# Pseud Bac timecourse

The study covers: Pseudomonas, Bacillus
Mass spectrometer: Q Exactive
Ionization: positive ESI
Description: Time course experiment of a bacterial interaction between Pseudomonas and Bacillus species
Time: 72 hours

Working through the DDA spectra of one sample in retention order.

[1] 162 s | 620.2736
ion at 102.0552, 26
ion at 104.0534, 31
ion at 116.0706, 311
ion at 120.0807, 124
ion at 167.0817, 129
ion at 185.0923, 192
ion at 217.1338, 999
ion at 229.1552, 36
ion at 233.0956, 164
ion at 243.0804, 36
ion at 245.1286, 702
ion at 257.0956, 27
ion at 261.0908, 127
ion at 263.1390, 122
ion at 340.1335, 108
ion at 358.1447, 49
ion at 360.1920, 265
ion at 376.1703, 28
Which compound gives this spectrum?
Likely formula C29H41N5O8S ([M+H]+, ion C29H42N5O8S+). Class: Polypeptides. Estimated probability 1.00.
Ranked candidates for C29H41N5O8S [M+H]+: CSCCC(NC(=O)C(N)CCC(=O)O)C(=O)N1CCCC1C(=O)NC(Cc1ccccc1)C(=O)N1CCCC1C(=O)O (in silico) (23%) | not listed (77%)
Peak formulas, by exact mass: 116.0706 C5H10NO2+ | 120.0807 C8H10N+ | 167.0817 C8H11N2O2+ | 185.0923 C8H13N2O3+ | 217.1338 C13H17N2O+ | 245.1286 C14H17N2O2+ | 263.1390 C14H19N2O3+

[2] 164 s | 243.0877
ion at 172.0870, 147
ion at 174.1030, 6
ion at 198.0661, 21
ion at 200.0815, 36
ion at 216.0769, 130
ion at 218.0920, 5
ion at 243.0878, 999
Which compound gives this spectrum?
lumichrome, Cc1cc2nc3[nH]c(=O)[nH]c(=O)c3nc2cc1C; C12H10N4O2, [M+H]+. No standard was run. Class: Pteridines and derivatives. Estimated probability 0.95.
Ranked candidates for C12H10N4O2 [M+H]+: lumichrome, Cc1cc2nc3[nH]c(=O)[nH]c(=O)c3nc2cc1C (95%) | not listed (5%)
Peak formulas, by exact mass: 172.0870 C10H10N3+ loss of C2HNO2 | 198.0661 C11H8N3O+ loss of CH3NO | 200.0815 C11H10N3O+ loss of HNCO | 216.0769 C11H10N3O2+ loss of HCN | 243.0878 C12H11N4O2+ (precursor)

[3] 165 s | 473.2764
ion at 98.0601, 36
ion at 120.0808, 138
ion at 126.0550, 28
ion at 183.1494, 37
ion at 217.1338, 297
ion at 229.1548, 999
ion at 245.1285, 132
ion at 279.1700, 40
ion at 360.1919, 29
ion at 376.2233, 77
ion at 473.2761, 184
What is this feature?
Likely formula C25H36N4O5 ([M+H]+, ion C25H37N4O5+). Class: Polypeptides. Estimated probability 0.98.
Ranked candidates for C25H36N4O5 [M+H]+: CCC(C)C(NC(=O)C1CCCN1C(=O)C(Cc1ccccc1)NC(=O)C1CCCN1)C(=O)O (in silico) (19%) | CC(C)CC(NC(=O)C1CCCN1C(=O)C(Cc1ccccc1)NC(=O)C1CCCN1)C(=O)O (in silico) (3%) | not listed (78%)
Peak formulas, by exact mass: 120.0808 C8H10N+ | 217.1338 C13H17N2O+ | 229.1548 C11H21N2O3+ | 245.1285 C14H17N2O2+ | 279.1700 C15H23N2O3+ loss of C10H14N2O2 | 376.2233 C20H30N3O4+ loss of C5H7NO | 473.2761 C25H37N4O5+ (precursor)

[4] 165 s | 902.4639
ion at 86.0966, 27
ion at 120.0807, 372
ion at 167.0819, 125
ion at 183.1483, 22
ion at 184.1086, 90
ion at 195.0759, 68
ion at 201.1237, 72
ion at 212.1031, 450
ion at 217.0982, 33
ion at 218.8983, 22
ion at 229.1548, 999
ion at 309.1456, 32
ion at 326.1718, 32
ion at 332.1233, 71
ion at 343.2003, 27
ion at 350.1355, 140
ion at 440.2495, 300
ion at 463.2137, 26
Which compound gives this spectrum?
Ion formula C42H64N9O13+; adduct and structure open. Class: Peptidomimetics. Estimated probability 0.93.
Peak formulas, by exact mass: 120.0807 C8H10N+ | 167.0819 C8H11N2O2+ | 184.1086 C8H14N3O2+ | 195.0759 C9H11N2O3+ | 201.1237 C9H17N2O3+ | 212.1031 C9H14N3O3+ | 229.1548 C11H21N2O3+

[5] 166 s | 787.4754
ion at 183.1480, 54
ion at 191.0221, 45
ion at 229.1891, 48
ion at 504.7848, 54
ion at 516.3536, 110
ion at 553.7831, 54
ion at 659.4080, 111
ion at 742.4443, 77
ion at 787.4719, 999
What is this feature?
No annotation.

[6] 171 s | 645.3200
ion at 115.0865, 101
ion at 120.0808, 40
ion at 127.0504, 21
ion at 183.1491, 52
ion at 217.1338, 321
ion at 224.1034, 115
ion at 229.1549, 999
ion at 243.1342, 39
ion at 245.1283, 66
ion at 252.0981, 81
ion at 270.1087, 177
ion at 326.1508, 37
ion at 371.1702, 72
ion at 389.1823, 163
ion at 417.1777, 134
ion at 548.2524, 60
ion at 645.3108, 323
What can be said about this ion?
No confident match or formula.

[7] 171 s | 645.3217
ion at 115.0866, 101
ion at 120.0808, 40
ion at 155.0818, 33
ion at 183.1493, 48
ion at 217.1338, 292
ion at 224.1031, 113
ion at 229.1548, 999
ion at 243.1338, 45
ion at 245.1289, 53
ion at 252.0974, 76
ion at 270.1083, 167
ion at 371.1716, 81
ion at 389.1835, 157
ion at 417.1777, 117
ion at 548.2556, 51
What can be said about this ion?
Unknown.

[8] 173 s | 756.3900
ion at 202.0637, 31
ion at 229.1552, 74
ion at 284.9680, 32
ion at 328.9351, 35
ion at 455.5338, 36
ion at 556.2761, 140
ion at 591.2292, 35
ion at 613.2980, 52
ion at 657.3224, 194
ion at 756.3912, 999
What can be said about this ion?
No confident match or formula.

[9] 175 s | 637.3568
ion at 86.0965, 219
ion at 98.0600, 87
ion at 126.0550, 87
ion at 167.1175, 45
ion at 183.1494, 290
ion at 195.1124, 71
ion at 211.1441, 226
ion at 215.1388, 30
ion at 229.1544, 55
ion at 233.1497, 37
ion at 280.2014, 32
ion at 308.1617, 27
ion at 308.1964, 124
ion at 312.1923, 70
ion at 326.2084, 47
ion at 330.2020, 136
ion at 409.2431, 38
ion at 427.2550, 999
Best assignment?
Likely formula C30H48N6O9 ([M+H]+, ion C30H49N6O9+). Class: Polypeptides. Estimated probability 0.97.
Ranked candidates for C30H48N6O9 [M+H]+: CCC(C)C(NC(=O)C1CCCN1C(=O)C1CCCN1C(=O)C(NC(=O)C1CCC(=O)N1)C(C)C)C(=O)NC(C(=O)O)C(C)O (in silico) (7%) | CC(C)CC(NC(=O)C1CCCN1C(=O)C1CCCN1C(=O)C(NC(=O)C1CCC(=O)N1)C(C)C)C(=O)NC(C(=O)O)C(C)O (in silico) (7%) | not listed (86%)
Peak formulas, by exact mass: 86.0965 C5H12N+ | 98.0600 C5H8NO+ | 126.0550 C6H8NO2+ | 167.1175 C9H15N2O+ | 183.1494 C10H19N2O+ | 195.1124 C10H15N2O2+ | 211.1441 C11H19N2O2+ | 229.1544 C11H21N2O3+ | 308.1964 C16H26N3O3+ | 312.1923 C15H26N3O4+ | 326.2084 C16H28N3O4+ | 330.2020 C15H28N3O5+ | 427.2550 C20H35N4O6+

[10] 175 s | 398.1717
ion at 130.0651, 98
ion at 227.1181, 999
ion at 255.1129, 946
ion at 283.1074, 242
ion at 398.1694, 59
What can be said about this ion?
Likely formula C21H23N3O5 ([M+H]+, ion C21H24N3O5+). Class: Carboxylic acids and derivatives. Estimated probability 0.95.
Peak formulas, by exact mass: 130.0651 C9H8N+ | 227.1181 C14H15N2O+ loss of C7H9NO4 | 255.1129 C15H15N2O2+ loss of C6H9NO3 | 283.1074 C16H15N2O3+ loss of C5H9NO2 | 398.1694 C21H24N3O5+ (precursor)

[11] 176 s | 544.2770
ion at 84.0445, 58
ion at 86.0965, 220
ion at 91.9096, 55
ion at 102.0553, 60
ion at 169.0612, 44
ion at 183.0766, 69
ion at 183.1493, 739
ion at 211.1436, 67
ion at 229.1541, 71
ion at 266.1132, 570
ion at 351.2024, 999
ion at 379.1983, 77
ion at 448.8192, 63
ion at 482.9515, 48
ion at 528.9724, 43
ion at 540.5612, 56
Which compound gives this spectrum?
Likely formula C27H37N5O7 ([M+H]+, ion C27H38N5O7+). Estimated probability 0.91.
Ranked candidates for C27H37N5O7 [M+H]+: CCC(C)C(NC(=O)C1CCCN1C(=O)CNC(=O)C1CCC(=O)N1)C(=O)NC(Cc1ccccc1)C(=O)O (in silico) (21%) | not listed (79%)
Peak formulas, by exact mass: 84.0445 C4H6NO+ | 86.0965 C5H12N+ | 102.0553 C4H8NO2+ | 169.0612 C7H9N2O3+ | 183.0766 C8H11N2O3+ | 183.1493 C10H19N2O+ | 211.1436 C11H19N2O2+ | 229.1541 C11H21N2O3+ | 266.1132 C12H16N3O4+ | 351.2024 C17H27N4O4+ loss of C10H11NO3 | 379.1983 C18H27N4O5+ loss of C9H11NO2

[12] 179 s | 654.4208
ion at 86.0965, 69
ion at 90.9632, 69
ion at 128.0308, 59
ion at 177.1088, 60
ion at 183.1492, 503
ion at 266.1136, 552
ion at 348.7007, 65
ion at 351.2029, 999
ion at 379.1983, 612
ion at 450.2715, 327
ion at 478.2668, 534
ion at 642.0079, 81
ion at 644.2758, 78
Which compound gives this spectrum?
Not annotated.

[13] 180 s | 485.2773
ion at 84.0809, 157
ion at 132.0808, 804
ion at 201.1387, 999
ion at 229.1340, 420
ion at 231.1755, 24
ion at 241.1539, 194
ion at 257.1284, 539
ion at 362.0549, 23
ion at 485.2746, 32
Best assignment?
Ion formula C26H37N4O5+; adduct and structure open. Class: Carboxylic acids and derivatives. Estimated probability 0.92.
Peak formulas, by exact mass: 84.0809 C5H10N+ | 132.0808 C9H10N+ | 201.1387 C13H17N2+ | 229.1340 C14H17N2O+ | 241.1539 C12H21N2O3+ | 257.1284 C15H17N2O2+ | 485.2746 C26H37N4O5+ (precursor)

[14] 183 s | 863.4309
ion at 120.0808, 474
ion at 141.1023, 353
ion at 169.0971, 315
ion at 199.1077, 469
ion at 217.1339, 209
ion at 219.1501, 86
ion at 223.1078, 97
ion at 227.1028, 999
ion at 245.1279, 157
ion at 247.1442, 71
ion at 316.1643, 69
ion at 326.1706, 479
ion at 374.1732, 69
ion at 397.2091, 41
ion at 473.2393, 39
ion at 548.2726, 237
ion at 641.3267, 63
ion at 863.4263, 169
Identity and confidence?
Likely formula C43H58N8O11 ([M+H]+, ion C43H59N8O11+). Estimated probability 0.90.
Peak formulas, by exact mass: 120.0808 C8H10N+ | 141.1023 C7H13N2O+ | 169.0971 C8H13N2O2+ | 199.1077 C9H15N2O3+ | 217.1339 C13H17N2O+ | 219.1501 C13H19N2O+ | 223.1078 C11H15N2O3+ | 227.1028 C10H15N2O4+ | 245.1279 C14H17N2O2+ | 247.1442 C14H19N2O2+ | 326.1706 C15H24N3O5+ | 548.2726 C26H38N5O8+ | 863.4263 C43H59N8O11+ (precursor)

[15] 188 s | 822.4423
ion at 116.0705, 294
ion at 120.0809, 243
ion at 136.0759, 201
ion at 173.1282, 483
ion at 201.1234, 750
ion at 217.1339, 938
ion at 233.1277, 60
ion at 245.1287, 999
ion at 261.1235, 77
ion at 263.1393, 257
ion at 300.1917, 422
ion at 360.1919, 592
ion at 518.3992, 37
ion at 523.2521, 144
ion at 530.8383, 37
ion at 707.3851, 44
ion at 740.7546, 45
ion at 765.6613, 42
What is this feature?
Likely formula C42H59N7O10 ([M+H]+, ion C42H60N7O10+). Class: Carboxylic acids and derivatives. Estimated probability 0.97.
Ranked candidates for C42H59N7O10 [M+H]+: CC(C)CC(NC(=O)C(N)CO)C(=O)NC(C(=O)NC(Cc1ccc(O)cc1)C(=O)N1CCCC1C(=O)NC(Cc1ccccc1)C(=O)N1CCCC1C(=O)O)C(C)C (in silico) (8%) | CCC(C)C(NC(=O)C(N)CO)C(=O)NC(C(=O)NC(Cc1ccc(O)cc1)C(=O)N1CCCC1C(=O)NC(Cc1ccccc1)C(=O)N1CCCC1C(=O)O)C(C)C (in silico) (3%) | not listed (89%)
Peak formulas, by exact mass: 116.0705 C5H10NO2+ | 120.0809 C8H10N+ | 136.0759 C8H10NO+ | 173.1282 C8H17N2O2+ | 201.1234 C9H17N2O3+ | 217.1339 C13H17N2O+ | 233.1277 C13H17N2O2+ | 245.1287 C14H17N2O2+ | 261.1235 C14H17N2O3+ | 263.1393 C14H19N2O3+ | 300.1917 C14H26N3O4+

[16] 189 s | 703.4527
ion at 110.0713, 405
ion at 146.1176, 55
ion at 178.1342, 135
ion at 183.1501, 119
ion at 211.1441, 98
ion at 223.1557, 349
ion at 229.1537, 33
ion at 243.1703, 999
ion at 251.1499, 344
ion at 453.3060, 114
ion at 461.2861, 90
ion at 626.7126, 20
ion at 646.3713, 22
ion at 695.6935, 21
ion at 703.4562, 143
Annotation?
Unknown.

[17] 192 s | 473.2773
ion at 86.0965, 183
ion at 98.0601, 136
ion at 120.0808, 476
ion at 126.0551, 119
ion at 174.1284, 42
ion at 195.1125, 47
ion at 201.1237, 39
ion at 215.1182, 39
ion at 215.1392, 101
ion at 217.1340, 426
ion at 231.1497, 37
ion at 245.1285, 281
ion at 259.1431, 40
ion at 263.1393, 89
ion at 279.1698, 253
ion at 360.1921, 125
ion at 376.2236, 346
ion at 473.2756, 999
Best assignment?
Likely formula C25H36N4O5 ([M+H]+, ion C25H37N4O5+). Class: Polypeptides. Estimated probability 0.99.
Ranked candidates for C25H36N4O5 [M+H]+: CC(C)CC(NC(=O)C(Cc1ccccc1)NC(=O)C1CCCN1C(=O)C1CCCN1)C(=O)O (in silico) (9%) | CCC(C)C(NC(=O)C(Cc1ccccc1)NC(=O)C1CCCN1C(=O)C1CCCN1)C(=O)O (in silico) (6%) | not listed (85%)
Peak formulas, by exact mass: 86.0965 C5H12N+ | 98.0601 C5H8NO+ | 120.0808 C8H10N+ | 126.0551 C6H8NO2+ | 174.1284 C12H16N+ | 195.1125 C10H15N2O2+ | 201.1237 C9H17N2O3+ | 215.1182 C13H15N2O+ | 215.1392 C10H19N2O3+ | 217.1340 C13H17N2O+ | 231.1497 C14H19N2O+ | 245.1285 C14H17N2O2+ | 259.1431 C15H19N2O2+ | 263.1393 C14H19N2O3+ | 279.1698 C15H23N2O3+ loss of C10H14N2O2 | 360.1921 C19H26N3O4+ loss of C6H11NO | 376.2236 C20H30N3O4+ loss of C5H7NO | 473.2756 C25H37N4O5+ (precursor)

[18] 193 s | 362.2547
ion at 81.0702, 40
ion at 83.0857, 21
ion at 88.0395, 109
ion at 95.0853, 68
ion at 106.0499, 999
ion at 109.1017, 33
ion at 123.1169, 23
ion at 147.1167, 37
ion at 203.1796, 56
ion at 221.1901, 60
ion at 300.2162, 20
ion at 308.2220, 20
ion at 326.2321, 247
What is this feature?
Level 3: related to the [M+H]+ ion of 3-hydroxylauroyl serine, CCCCCCCCCC(O)CC(=O)NC(CO)C(=O)O, with +C3H6O (+58.0419 Da). Likely C18H35NO6, observed as [M+H]+. Treat the relationship as a lead only.
Peak formulas, by exact mass: 81.0702 C6H9+ | 83.0857 C6H11+ | 88.0395 C3H6NO2+ | 95.0853 C7H11+ | 106.0499 C3H8NO3+ | 109.1017 C8H13+ | 221.1901 C15H25O+ loss of C3H11NO5 | 326.2321 C18H32NO4+ loss of 2 H2O

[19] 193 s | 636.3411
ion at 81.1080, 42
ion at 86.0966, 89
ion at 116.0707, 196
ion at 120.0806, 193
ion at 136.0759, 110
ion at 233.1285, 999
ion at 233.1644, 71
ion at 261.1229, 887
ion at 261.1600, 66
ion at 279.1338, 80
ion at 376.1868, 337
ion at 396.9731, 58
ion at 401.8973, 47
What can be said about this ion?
Likely formula C34H45N5O7 ([M+H]+, ion C34H46N5O7+). Estimated probability 0.96.
Ranked candidates for C34H45N5O7 [M+H]+: CCC(C)C(NC(=O)C(N)Cc1ccccc1)C(=O)N1CCCC1C(=O)NC(Cc1ccc(O)cc1)C(=O)N1CCCC1C(=O)O (in silico) (7%) | CC(C)CC(NC(=O)C(N)Cc1ccccc1)C(=O)N1CCCC1C(=O)NC(Cc1ccc(O)cc1)C(=O)N1CCCC1C(=O)O (in silico) (3%) | not listed (90%)
Peak formulas, by exact mass: 86.0966 C5H12N+ | 116.0707 C5H10NO2+ | 120.0806 C8H10N+ | 136.0759 C8H10NO+ | 233.1285 C13H17N2O2+ | 233.1644 C14H21N2O+ | 261.1229 C14H17N2O3+ | 261.1600 C15H21N2O2+ | 279.1338 C14H19N2O4+ | 376.1868 C19H26N3O5+

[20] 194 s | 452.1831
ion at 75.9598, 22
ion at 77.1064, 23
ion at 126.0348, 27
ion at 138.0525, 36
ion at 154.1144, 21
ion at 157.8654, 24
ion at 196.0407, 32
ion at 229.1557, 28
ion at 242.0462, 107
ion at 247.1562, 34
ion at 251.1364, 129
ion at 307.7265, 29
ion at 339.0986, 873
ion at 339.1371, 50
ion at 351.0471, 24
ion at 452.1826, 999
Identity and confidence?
Likely formula C19H31N3O6S ([M+Na]+, ion C19H31N3NaO6S+). Class: Carboxylic acids and derivatives. Estimated probability 0.94.
Peak formulas, by exact mass: 138.0525 C5H9NNaO2+ | 251.1364 C11H20N2NaO3+ | 339.0986 C13H20N2NaO5S+ loss of C6H11NO | 339.1371 C16H23N2O4S+ loss of C3H8NNaO2 | 452.1826 C19H31N3NaO6S+ (precursor)

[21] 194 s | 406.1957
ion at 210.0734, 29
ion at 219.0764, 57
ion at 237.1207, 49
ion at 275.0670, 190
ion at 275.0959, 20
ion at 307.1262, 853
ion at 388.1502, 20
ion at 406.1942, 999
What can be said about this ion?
Likely formula C18H29N3O6 ([M+Na]+, ion C18H29N3NaO6+). Estimated probability 0.95.
Peak formulas, by exact mass: 219.0764 C11H11N2O3+ loss of C7H18NNaO3 | 237.1207 C10H18N2NaO3+ loss of C8H11NO3 | 307.1262 C13H20N2NaO5+ loss of C5H9NO | 406.1942 C18H29N3NaO6+ (precursor)

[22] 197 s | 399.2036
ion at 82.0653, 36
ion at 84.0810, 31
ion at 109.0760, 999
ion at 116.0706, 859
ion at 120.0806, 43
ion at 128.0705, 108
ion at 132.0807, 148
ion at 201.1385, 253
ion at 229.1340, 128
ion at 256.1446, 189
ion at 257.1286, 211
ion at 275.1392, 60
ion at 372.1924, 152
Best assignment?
Likely formula C21H26N4O4 ([M+H]+, ion C21H27N4O4+). Class: Carboxylic acids and derivatives. Estimated probability 0.99.
Ranked candidates for C21H26N4O4 [M+H]+: N#CCN1CCCC1C(=O)NC(Cc1ccccc1)C(=O)N1CCCC1C(=O)O (in silico) (17%) | not listed (83%)
Peak formulas, by exact mass: 109.0760 C6H9N2+ | 116.0706 C5H10NO2+ | 120.0806 C8H10N+ | 128.0705 C6H10NO2+ | 132.0807 C9H10N+ | 201.1385 C13H17N2+ loss of C8H10N2O4 | 229.1340 C14H17N2O+ loss of C7H10N2O3 | 256.1446 C15H18N3O+ loss of C6H9NO3 | 257.1286 C15H17N2O2+ loss of C6H10N2O2 | 275.1392 C15H19N2O3+ loss of C6H8N2O | 372.1924 C20H26N3O4+ loss of HCN

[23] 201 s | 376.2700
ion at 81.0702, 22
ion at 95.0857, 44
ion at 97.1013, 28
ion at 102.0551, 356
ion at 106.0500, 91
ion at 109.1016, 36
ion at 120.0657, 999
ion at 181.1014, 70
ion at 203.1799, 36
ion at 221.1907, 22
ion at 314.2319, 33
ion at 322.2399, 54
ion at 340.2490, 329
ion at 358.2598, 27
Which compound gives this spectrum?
Likely formula C19H37NO6 ([M+H]+, ion C19H38NO6+). Estimated probability 0.96.
Peak formulas, by exact mass: 95.0857 C7H11+ | 102.0551 C4H8NO2+ | 106.0500 C3H8NO3+ | 120.0657 C4H10NO3+ | 181.1014 C14H13+ loss of C5H25NO6 | 340.2490 C19H34NO4+ loss of 2 H2O

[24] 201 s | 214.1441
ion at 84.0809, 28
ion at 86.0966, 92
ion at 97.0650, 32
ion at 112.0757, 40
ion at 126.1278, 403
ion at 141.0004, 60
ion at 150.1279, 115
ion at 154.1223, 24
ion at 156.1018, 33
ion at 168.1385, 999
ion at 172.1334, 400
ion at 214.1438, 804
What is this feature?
Likely formula C11H19NO3 ([M+H]+, ion C11H20NO3+). Class: Carboxylic acids and derivatives. Estimated probability 0.98.
Ranked candidates for C11H19NO3 [M+H]+: 4-methyl-2-[[(Z)-4-oxopent-2-en-2-yl]amino]pentanoic acid, CC(=O)C=C(C)NC(CC(C)C)C(=O)O (30%) | CCC(C)C(NC(C)=CC(C)=O)C(=O)O (in silico) (3%) | not listed (67%)
Peak formulas, by exact mass: 86.0966 C5H12N+ loss of C6H8O3 | 112.0757 C6H10NO+ loss of C5H10O2 | 126.1278 C8H16N+ loss of C3H4O3 | 150.1279 C10H16N+ loss of CH2O2 + H2O | 168.1385 C10H18NO+ loss of CH2O2 | 172.1334 C9H18NO2+ loss of C2H2O | 214.1438 C11H20NO3+ (precursor)

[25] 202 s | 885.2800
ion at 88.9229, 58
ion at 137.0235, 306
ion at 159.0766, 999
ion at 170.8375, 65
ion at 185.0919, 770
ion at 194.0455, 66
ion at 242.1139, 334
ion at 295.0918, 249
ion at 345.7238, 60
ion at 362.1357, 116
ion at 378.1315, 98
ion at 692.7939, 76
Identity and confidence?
Not annotated.

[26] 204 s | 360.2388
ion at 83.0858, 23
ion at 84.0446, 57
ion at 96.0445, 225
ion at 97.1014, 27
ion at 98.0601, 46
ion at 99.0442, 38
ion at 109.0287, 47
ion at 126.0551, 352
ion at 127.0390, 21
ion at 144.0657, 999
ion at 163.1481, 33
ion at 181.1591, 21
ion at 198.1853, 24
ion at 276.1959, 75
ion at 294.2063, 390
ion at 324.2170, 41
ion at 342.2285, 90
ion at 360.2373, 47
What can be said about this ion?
Ion formula C18H34NO6+; adduct and structure open. Estimated probability 1.00.
Peak formulas, by exact mass: 84.0446 C4H6NO+ | 96.0445 C5H6NO+ | 98.0601 C5H8NO+ | 109.0287 C6H5O2+ | 126.0551 C6H8NO2+ | 144.0657 C6H10NO3+ | 276.1959 C17H26NO2+ loss of CH8O4 | 294.2063 C17H28NO3+ loss of CH6O3 | 324.2170 C18H30NO4+ loss of 2 H2O | 342.2285 C18H32NO5+ loss of H2O | 360.2373 C18H34NO6+ (precursor)

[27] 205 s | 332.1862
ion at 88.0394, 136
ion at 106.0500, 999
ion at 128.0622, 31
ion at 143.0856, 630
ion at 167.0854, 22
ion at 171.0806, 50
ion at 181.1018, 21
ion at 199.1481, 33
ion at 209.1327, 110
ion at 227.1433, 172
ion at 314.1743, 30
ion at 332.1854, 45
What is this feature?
Ion formula C19H26NO4+; adduct and structure open. Class: Carboxylic acids and derivatives. Estimated probability 0.99.
Peak formulas, by exact mass: 88.0394 C3H6NO2+ | 106.0500 C3H8NO3+ | 143.0856 C11H11+ loss of C8H15NO4 | 171.0806 C12H11O+ loss of C7H15NO3 | 209.1327 C16H17+ loss of C3H9NO4 | 227.1433 C16H19O+ loss of C3H7NO3 | 332.1854 C19H26NO4+ (precursor)

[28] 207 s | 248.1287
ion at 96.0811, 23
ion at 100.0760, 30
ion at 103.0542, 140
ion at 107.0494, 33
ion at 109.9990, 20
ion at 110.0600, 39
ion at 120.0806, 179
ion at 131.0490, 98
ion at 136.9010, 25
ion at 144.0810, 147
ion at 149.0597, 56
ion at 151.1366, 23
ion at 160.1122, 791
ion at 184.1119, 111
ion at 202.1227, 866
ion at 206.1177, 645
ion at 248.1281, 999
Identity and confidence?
Likely formula C14H17NO3 ([M+H]+, ion C14H18NO3+). Class: Carboxylic acids and derivatives. Estimated probability 0.99.
Ranked candidates for C14H17NO3 [M+H]+: 2-(4-oxopent-2-en-2-ylamino)-3-phenylpropanoic acid, CC(=O)C=C(C)NC(Cc1ccccc1)C(=O)O (44%) | not listed (56%)
Peak formulas, by exact mass: 103.0542 C8H7+ loss of C6H11NO3 | 110.0600 C6H8NO+ loss of C8H10O2 | 120.0806 C8H10N+ loss of C6H8O3 | 131.0490 C9H7O+ loss of C5H11NO2 | 144.0810 C10H10N+ loss of C4H8O3 | 149.0597 C9H9O2+ loss of C5H9NO | 160.1122 C11H14N+ loss of C3H4O3 | 184.1119 C13H14N+ loss of CH2O2 + H2O | 202.1227 C13H16NO+ loss of CH2O2 | 206.1177 C12H16NO2+ loss of C2H2O | 248.1281 C14H18NO3+ (precursor)

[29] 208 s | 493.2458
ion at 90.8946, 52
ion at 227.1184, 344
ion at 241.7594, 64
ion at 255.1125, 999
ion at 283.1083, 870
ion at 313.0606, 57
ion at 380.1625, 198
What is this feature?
Ion formula C27H33N4O5+; adduct and structure open. This ion alone may not settle the call. Estimated probability 0.94.
Peak formulas, by exact mass: 227.1184 C14H15N2O+ | 255.1125 C15H15N2O2+ | 283.1083 C16H15N2O3+
